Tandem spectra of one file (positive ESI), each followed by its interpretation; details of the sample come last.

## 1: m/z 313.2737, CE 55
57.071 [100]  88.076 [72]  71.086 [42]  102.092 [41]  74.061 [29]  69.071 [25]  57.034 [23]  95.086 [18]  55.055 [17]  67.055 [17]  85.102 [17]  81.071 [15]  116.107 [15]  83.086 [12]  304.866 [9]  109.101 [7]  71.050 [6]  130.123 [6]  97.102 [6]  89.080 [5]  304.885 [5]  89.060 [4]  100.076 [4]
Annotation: Ion formula C19H37O3+; adduct and structure open. Estimated probability 0.90. Retention time: 14.0 min.
Peak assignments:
  m/z 109.101 C8H13+
  m/z 97.102 C7H13+
  m/z 95.086 C7H11+
  m/z 85.102 C6H13+
  m/z 83.086 C6H11+
  m/z 81.071 C6H9+
  m/z 71.086 C5H11+
  m/z 71.050 C4H7O+
  m/z 69.071 C5H9+
  m/z 67.055 C5H7+
  m/z 57.071 C4H9+
  m/z 57.034 C3H5O+
  m/z 55.055 C4H7+

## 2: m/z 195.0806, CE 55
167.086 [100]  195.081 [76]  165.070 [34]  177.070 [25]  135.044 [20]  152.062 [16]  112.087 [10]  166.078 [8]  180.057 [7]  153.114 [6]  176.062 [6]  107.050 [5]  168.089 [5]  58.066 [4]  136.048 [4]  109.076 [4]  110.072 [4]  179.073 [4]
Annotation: Ion formula C14H11O+; adduct and structure open. Estimated probability 1.00. Retention time: 14.0 min.
Peak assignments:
  m/z 195.081 precursor
  m/z 177.070 C14H9+ loss of H2O
  m/z 167.086 C13H11+ loss of CO
  m/z 165.070 C13H9+ loss of CH2O
  m/z 152.062 C12H8+•
  m/z 107.050 C7H7O+ loss of C7H4

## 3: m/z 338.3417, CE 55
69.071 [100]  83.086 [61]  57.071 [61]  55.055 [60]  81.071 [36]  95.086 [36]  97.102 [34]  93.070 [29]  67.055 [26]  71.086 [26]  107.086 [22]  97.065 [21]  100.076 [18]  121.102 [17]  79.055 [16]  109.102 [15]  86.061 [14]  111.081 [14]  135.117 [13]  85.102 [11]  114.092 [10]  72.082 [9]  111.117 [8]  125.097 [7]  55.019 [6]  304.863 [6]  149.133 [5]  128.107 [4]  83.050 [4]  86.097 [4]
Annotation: Likely formula C22H43NO ([M+H]+, ion C22H44NO+). Estimated probability 0.97. Retention time: 14.0 min.
Peak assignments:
  m/z 149.133 C11H17+
  m/z 135.117 C10H15+
  m/z 128.107 C7H14NO+
  m/z 125.097 C8H13O+
  m/z 121.102 C9H13+
  m/z 114.092 C6H12NO+
  m/z 111.117 C8H15+
  m/z 111.081 C7H11O+
  m/z 109.102 C8H13+
  m/z 107.086 C8H11+
  m/z 100.076 C5H10NO+
  m/z 97.102 C7H13+
  m/z 97.065 C6H9O+
  m/z 95.086 C7H11+
  m/z 93.070 C7H9+
  m/z 86.097 C5H12N+
  m/z 86.061 C4H8NO+
  m/z 85.102 C6H13+
  m/z 83.086 C6H11+
  m/z 83.050 C5H7O+
  m/z 81.071 C6H9+
  m/z 79.055 C6H7+
  m/z 72.082 C4H10N+
  m/z 71.086 C5H11+
  m/z 69.071 C5H9+
  m/z 67.055 C5H7+
  m/z 57.071 C4H9+
  m/z 55.055 C4H7+
  m/z 55.019 C3H3O+

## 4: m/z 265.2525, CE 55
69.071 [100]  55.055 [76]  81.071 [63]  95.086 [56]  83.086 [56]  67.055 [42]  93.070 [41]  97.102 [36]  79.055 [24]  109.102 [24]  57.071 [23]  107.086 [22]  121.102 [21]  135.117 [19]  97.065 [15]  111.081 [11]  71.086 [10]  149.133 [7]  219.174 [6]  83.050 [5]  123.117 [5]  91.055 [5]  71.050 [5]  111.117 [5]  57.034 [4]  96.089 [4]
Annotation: Ion formula C18H33O+; adduct and structure open. Estimated probability 1.00. Retention time: 14.0 min.
Peak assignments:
  m/z 149.133 C11H17+
  m/z 135.117 C10H15+
  m/z 123.117 C9H15+
  m/z 121.102 C9H13+
  m/z 111.117 C8H15+
  m/z 111.081 C7H11O+
  m/z 109.102 C8H13+
  m/z 107.086 C8H11+
  m/z 97.102 C7H13+
  m/z 97.065 C6H9O+
  m/z 95.086 C7H11+
  m/z 93.070 C7H9+
  m/z 91.055 C7H7+
  m/z 83.086 C6H11+
  m/z 83.050 C5H7O+
  m/z 81.071 C6H9+
  m/z 79.055 C6H7+
  m/z 71.086 C5H11+
  m/z 71.050 C4H7O+
  m/z 69.071 C5H9+
  m/z 67.055 C5H7+
  m/z 57.071 C4H9+
  m/z 57.034 C3H5O+
  m/z 55.055 C4H7+

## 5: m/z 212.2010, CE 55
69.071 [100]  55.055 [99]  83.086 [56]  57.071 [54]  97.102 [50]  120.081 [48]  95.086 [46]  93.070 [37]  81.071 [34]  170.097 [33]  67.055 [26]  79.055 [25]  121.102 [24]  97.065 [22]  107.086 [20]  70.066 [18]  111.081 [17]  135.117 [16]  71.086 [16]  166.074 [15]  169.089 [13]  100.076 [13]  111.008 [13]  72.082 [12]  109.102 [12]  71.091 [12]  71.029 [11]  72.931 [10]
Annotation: Ion formula C13H26NO+; adduct and structure open. Estimated probability 1.00. Retention time: 14.0 min.
Peak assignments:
  m/z 135.117 C10H15+ loss of C3H11NO
  m/z 111.081 C7H11O+
  m/z 109.102 C8H13+
  m/z 107.086 C8H11+
  m/z 100.076 C5H10NO+
  m/z 97.102 C7H13+
  m/z 97.065 C6H9O+
  m/z 95.086 C7H11+
  m/z 93.070 C7H9+
  m/z 83.086 C6H11+
  m/z 81.071 C6H9+
  m/z 79.055 C6H7+
  m/z 72.082 C4H10N+
  m/z 71.086 C5H11+
  m/z 70.066 C4H8N+
  m/z 69.071 C5H9+
  m/z 67.055 C5H7+
  m/z 57.071 C4H9+
  m/z 55.055 C4H7+

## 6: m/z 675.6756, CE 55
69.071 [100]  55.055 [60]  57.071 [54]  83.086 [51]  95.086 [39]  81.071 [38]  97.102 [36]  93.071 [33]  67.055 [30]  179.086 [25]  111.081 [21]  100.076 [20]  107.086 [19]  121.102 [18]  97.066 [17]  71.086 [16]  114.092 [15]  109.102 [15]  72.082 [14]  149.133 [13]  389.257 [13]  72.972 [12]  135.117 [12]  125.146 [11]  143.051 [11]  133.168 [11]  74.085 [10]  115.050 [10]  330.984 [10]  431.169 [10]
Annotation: Ion formula C44H87N2O2+; adduct and structure open. Estimated probability 1.00. Retention time: 14.0 min.
Peak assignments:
  m/z 149.133 C11H17+
  m/z 135.117 C10H15+
  m/z 121.102 C9H13+
  m/z 115.050 C4H7N2O2+
  m/z 114.092 C6H12NO+
  m/z 111.081 C7H11O+
  m/z 109.102 C8H13+
  m/z 107.086 C8H11+
  m/z 100.076 C5H10NO+
  m/z 97.102 C7H13+
  m/z 97.066 C6H9O+
  m/z 95.086 C7H11+
  m/z 93.071 C7H9+
  m/z 83.086 C6H11+
  m/z 81.071 C6H9+
  m/z 72.082 C4H10N+
  m/z 71.086 C5H11+
  m/z 69.071 C5H9+
  m/z 67.055 C5H7+
  m/z 57.071 C4H9+
  m/z 55.055 C4H7+

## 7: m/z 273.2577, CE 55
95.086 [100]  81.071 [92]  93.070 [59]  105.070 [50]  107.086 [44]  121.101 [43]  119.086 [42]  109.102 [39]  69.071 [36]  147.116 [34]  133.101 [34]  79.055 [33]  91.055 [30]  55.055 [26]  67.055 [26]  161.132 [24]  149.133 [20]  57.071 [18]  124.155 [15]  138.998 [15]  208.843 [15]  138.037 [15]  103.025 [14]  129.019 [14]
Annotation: Ion formula C20H33+; adduct and structure open. Estimated probability 1.00. Retention time: 14.0 min.
Peak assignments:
  m/z 149.133 C11H17+
  m/z 133.101 C10H13+
  m/z 121.101 C9H13+
  m/z 119.086 C9H11+
  m/z 109.102 C8H13+
  m/z 107.086 C8H11+
  m/z 105.070 C8H9+
  m/z 95.086 C7H11+
  m/z 93.070 C7H9+
  m/z 91.055 C7H7+
  m/z 81.071 C6H9+
  m/z 79.055 C6H7+
  m/z 69.071 C5H9+
  m/z 67.055 C5H7+
  m/z 57.071 C4H9+
  m/z 55.055 C4H7+

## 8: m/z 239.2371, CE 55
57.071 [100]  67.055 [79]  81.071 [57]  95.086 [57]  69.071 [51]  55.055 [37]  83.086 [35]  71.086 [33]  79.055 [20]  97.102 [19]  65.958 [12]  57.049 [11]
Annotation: Ion formula C16H31O+; adduct and structure open. Estimated probability 1.00. Retention time: 14.0 min.
Peak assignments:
  m/z 97.102 C7H13+
  m/z 95.086 C7H11+
  m/z 83.086 C6H11+
  m/z 81.071 C6H9+
  m/z 79.055 C6H7+
  m/z 71.086 C5H11+
  m/z 69.071 C5H9+
  m/z 67.055 C5H7+
  m/z 57.071 C4H9+
  m/z 55.055 C4H7+

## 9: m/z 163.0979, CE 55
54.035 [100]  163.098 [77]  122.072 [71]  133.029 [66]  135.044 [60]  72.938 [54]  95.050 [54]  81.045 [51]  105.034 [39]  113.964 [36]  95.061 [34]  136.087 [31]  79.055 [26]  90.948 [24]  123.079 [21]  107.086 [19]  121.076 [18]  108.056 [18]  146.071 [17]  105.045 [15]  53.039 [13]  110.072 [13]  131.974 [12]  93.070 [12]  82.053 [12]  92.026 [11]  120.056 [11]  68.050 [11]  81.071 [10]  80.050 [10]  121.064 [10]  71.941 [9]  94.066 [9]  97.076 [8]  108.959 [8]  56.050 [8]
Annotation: Ion formula C8H11N4+; adduct and structure open. Estimated probability 0.99. Retention time: 14.0 min.
Peak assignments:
  m/z 163.098 precursor
  m/z 146.071 C8H8N3+ loss of NH3
  m/z 136.087 C7H10N3+ loss of HCN
  m/z 123.079 C6H9N3+•
  m/z 122.072 C6H8N3+ loss of C2H3N
  m/z 121.076 C7H9N2+ loss of CH2N2
  m/z 120.056 C6H6N3+ loss of C2H5N
  m/z 110.072 C5H8N3+ loss of C3H3N
  m/z 108.056 C5H6N3+ loss of C3H5N
  m/z 105.045 C6H5N2+ loss of C2H6N2
  m/z 97.076 C5H9N2+ loss of C3H2N2
  m/z 95.061 C5H7N2+ loss of C3H4N2
  m/z 94.066 C6H8N+ loss of C2H3N3
  m/z 81.071 C6H9+ loss of C2H2N4
  m/z 81.045 C4H5N2+ loss of C4H6N2
  m/z 80.050 C5H6N+ loss of C3H5N3
  m/z 79.055 C6H7+ loss of C2H4N4
  m/z 68.050 C4H6N+ loss of C4H5N3
  m/z 56.050 C3H6N+
  m/z 54.035 C3H4N+
  m/z 53.039 C4H5+

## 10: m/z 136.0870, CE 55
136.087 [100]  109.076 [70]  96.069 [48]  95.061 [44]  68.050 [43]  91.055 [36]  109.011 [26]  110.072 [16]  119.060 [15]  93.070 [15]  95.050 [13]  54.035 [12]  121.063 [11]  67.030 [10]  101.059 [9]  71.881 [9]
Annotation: Ion formula C7H10N3+; adduct and structure open. Estimated probability 1.00. Retention time: 14.0 min.
Peak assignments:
  m/z 136.087 precursor
  m/z 121.063 C6H7N3+•
  m/z 119.060 C7H7N2+ loss of NH3
  m/z 110.072 C5H8N3+ loss of C2H2
  m/z 109.076 C6H9N2+ loss of HCN
  m/z 95.061 C5H7N2+ loss of C2H3N
  m/z 68.050 C4H6N+ loss of C3H4N2
  m/z 67.030 C3H3N2+ loss of C4H7N
  m/z 54.035 C3H4N+ loss of C4H6N2

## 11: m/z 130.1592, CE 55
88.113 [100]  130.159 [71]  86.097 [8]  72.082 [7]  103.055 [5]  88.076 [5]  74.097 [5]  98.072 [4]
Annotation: Ion formula C8H20N+; adduct and structure open. Class: Organonitrogen compounds. Estimated probability 1.00. Retention time: 14.1 min.
Peak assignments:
  m/z 130.159 precursor
  m/z 88.113 C5H14N+ loss of C3H6
  m/z 86.097 C5H12N+ loss of C3H8
  m/z 74.097 C4H12N+ loss of C4H8
  m/z 72.082 C4H10N+ loss of C4H10

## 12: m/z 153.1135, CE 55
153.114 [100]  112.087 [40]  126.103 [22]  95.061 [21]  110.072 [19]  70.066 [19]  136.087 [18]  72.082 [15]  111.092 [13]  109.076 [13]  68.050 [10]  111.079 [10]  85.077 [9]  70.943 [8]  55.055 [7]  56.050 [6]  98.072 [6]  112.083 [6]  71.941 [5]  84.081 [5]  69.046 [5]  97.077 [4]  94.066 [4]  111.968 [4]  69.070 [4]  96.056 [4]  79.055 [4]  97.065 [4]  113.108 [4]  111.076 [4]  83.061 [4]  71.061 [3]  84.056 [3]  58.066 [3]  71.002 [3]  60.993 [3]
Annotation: Ion formula C7H13N4+; adduct and structure open. Estimated probability 0.98. Retention time: 14.1 min.
Peak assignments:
  m/z 153.114 precursor
  m/z 136.087 C7H10N3+ loss of NH3
  m/z 126.103 C6H12N3+ loss of HCN
  m/z 113.108 C6H13N2+ loss of CN2
  m/z 112.087 C5H10N3+ loss of C2H3N
  m/z 111.092 C6H11N2+ loss of CH2N2
  m/z 110.072 C5H8N3+ loss of C2H5N
  m/z 109.076 C6H9N2+ loss of CH4N2
  m/z 98.072 C4H8N3+ loss of C3H5N
  m/z 97.077 C5H9N2+ loss of C2H4N2
  m/z 96.056 C4H6N3+ loss of C3H7N
  m/z 95.061 C5H7N2+ loss of C2H6N2
  m/z 94.066 C6H8N+ loss of CH5N3
  m/z 85.077 C4H9N2+ loss of C3H4N2
  m/z 84.081 C5H10N+ loss of C2H3N3
  m/z 84.056 C3H6N3+ loss of C4H7N
  m/z 83.061 C4H7N2+ loss of C3H6N2
  m/z 72.082 C4H10N+ loss of C3H3N3
  m/z 71.061 C3H7N2+ loss of C4H6N2
  m/z 70.066 C4H8N+ loss of C3H5N3
  m/z 69.070 C5H9+ loss of C2H4N4
  m/z 69.046 C3H5N2+ loss of C4H8N2
  m/z 68.050 C4H6N+ loss of C3H7N3
  m/z 58.066 C3H8N+ loss of C4H5N3
  m/z 56.050 C3H6N+ loss of C4H7N3
  m/z 55.055 C4H7+ loss of C3H6N4

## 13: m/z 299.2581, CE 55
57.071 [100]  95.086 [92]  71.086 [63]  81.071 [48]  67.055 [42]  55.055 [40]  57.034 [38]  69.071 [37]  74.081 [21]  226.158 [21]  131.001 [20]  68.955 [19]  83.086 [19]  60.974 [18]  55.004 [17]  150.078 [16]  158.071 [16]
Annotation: Ion formula C18H35O3+; adduct and structure open. Estimated probability 1.00. Retention time: 14.1 min.
Peak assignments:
  m/z 95.086 C7H11+
  m/z 83.086 C6H11+
  m/z 81.071 C6H9+
  m/z 71.086 C5H11+
  m/z 69.071 C5H9+
  m/z 67.055 C5H7+
  m/z 57.071 C4H9+
  m/z 57.034 C3H5O+
  m/z 55.055 C4H7+

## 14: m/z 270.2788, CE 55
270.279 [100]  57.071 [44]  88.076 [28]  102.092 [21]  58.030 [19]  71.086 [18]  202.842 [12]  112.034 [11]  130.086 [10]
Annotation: Likely formula C17H35NO ([M+H]+, ion C17H36NO+). Estimated probability 0.94. Retention time: 14.1 min.
Ranked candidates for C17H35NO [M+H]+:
  N-Methyl hexadecanamide, CCCCCCCCCCCCCCCC(=O)NC: 0.19
  none of these: 0.81
Peak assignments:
  m/z 270.279 precursor
  m/z 102.092 C5H12NO+
  m/z 88.076 C4H10NO+
  m/z 71.086 C5H11+
  m/z 58.030 C2H4NO+
  m/z 57.071 C4H9+

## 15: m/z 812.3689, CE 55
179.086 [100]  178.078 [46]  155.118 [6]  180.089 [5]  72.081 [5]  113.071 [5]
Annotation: No confident match or formula. Retention time: 14.1 min.

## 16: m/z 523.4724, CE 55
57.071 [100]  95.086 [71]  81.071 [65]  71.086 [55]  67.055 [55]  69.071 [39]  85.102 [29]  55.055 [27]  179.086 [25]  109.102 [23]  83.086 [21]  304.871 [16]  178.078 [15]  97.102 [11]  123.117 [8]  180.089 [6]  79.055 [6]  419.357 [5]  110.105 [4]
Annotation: Likely formula C33H64O5 ([M+H-H2O]+, ion C33H63O4+). Estimated probability 0.92. Retention time: 14.1 min.
Peak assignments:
  m/z 123.117 C9H15+
  m/z 109.102 C8H13+
  m/z 97.102 C7H13+
  m/z 95.086 C7H11+
  m/z 85.102 C6H13+
  m/z 83.086 C6H11+
  m/z 81.071 C6H9+
  m/z 79.055 C6H7+
  m/z 71.086 C5H11+
  m/z 69.071 C5H9+
  m/z 67.055 C5H7+
  m/z 57.071 C4H9+
  m/z 55.055 C4H7+

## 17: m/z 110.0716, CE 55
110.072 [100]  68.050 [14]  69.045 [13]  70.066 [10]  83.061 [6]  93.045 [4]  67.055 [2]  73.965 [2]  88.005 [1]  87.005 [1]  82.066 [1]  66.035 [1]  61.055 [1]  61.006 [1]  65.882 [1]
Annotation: Ion formula C5H8N3+; adduct and structure open. Estimated probability 1.00. Retention time: 14.1 min.
Peak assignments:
  m/z 110.072 precursor
  m/z 93.045 C5H5N2+ loss of NH3
  m/z 83.061 C4H7N2+ loss of HCN
  m/z 70.066 C4H8N+ loss of CN2
  m/z 69.045 C3H5N2+ loss of C2H3N
  m/z 68.050 C4H6N+ loss of CH2N2
  m/z 66.035 C4H4N+ loss of CH4N2

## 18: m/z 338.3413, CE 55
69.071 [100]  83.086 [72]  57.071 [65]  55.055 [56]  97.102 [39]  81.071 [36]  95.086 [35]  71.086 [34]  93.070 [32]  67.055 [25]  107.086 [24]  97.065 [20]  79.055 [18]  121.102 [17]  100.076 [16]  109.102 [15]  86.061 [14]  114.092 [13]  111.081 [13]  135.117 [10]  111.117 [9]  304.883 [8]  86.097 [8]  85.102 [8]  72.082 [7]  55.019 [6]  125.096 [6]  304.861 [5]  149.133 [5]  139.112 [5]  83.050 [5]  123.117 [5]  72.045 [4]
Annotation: Lipid FA 22:1 amide (C22H43NO, [M+H]+), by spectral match. Double-bond position and branching are not determined. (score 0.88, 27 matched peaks). Retention time: 14.1 min.
Peak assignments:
  m/z 149.133 C11H17+
  m/z 139.112 C9H15O+
  m/z 135.117 C10H15+
  m/z 125.096 C8H13O+
  m/z 123.117 C9H15+
  m/z 121.102 C9H13+
  m/z 114.092 C6H12NO+
  m/z 111.117 C8H15+
  m/z 111.081 C7H11O+
  m/z 109.102 C8H13+
  m/z 107.086 C8H11+
  m/z 100.076 C5H10NO+
  m/z 97.102 C7H13+
  m/z 97.065 C6H9O+
  m/z 95.086 C7H11+
  m/z 93.070 C7H9+
  m/z 86.061 C4H8NO+
  m/z 85.102 C6H13+
  m/z 83.086 C6H11+
  m/z 81.071 C6H9+
  m/z 71.086 C5H11+
  m/z 69.071 C5H9+
  m/z 67.055 C5H7+
  m/z 57.071 C4H9+
  m/z 55.055 C4H7+

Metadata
Organism: Bacteroides fragilis
MS platform: Thermo Q-Exactive HF
Study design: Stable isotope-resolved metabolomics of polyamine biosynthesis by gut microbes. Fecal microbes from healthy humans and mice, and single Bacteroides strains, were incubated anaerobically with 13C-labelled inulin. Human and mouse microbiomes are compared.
Material: microbial cells
Strain: ATCC 25285
Time: 24 h
Treatment: 13C-labelled inulin tracer
Method: Fmoc-derivatization-LC-HRMS
Data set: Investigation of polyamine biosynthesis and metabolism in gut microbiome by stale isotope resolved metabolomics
